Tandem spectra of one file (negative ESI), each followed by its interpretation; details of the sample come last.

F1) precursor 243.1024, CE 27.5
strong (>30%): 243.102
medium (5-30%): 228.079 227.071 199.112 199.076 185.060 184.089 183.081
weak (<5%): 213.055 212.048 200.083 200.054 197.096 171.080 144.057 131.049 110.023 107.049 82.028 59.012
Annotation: The ion is C15H15O3-. Confidence 1.00.
Annotated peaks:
- 184.089 C13H12O-•
- 185.060 C12H9O2- (C3H6O lost)
- 197.096 C14H13O- (CH2O2 lost)
- 199.076 C13H11O2- (C2H4O lost)
- 199.112 C14H15O- (CO2 lost)
- 227.071 C14H11O3- (CH4 lost)
- 228.079 C14H12O3-•
- 243.102 precursor

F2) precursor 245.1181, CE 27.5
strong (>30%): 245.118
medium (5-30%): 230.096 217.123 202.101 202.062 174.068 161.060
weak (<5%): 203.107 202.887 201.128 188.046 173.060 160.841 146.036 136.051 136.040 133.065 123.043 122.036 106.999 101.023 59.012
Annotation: The ion is C15H17O3-. Confidence 0.99.
Annotated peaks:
- 133.065 C9H9O-
- 201.128 C14H17O- (CO2 lost)
- 202.101 C13H14O2-•
- 217.123 C14H17O2- (CO lost)
- 230.096 C14H14O3-•
- 245.118 precursor

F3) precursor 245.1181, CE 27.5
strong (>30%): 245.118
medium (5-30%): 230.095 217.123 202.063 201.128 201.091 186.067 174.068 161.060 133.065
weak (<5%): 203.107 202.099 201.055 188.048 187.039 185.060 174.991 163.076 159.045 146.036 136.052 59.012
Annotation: The ion is C15H17O3-. Confidence 0.99.
Annotated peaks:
- 159.045 C10H7O2- (C5H10O lost)
- 174.068 C11H10O2-•
- 185.060 C12H9O2- (C3H8O lost)
- 188.048 C11H8O3-•
- 201.055 C12H9O3- (C3H8 lost)
- 201.091 C13H13O2- (C2H4O lost)
- 202.063 C12H10O3-•
- 203.107 C13H15O2- (C2H2O lost)
- 217.123 C14H17O2- (CO lost)
- 230.095 C14H14O3-•
- 245.118 precursor

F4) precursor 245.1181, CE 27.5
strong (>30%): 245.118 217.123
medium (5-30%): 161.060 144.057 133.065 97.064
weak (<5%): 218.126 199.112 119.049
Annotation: The ion is C15H17O3-. Confidence 1.00.
Annotated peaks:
- 199.112 C14H15O- (CH2O2 lost)
- 217.123 C14H17O2- (CO lost)
- 245.118 precursor

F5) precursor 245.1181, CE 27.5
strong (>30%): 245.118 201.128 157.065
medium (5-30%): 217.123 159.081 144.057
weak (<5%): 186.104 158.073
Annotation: The ion is C15H17O3-. Confidence 1.00.
Annotated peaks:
- 201.128 C14H17O- (CO2 lost)
- 217.123 C14H17O2- (CO lost)
- 245.118 precursor

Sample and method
Species named by the depositors: Ginkgo biloba
Instrument: Q Exactive
Data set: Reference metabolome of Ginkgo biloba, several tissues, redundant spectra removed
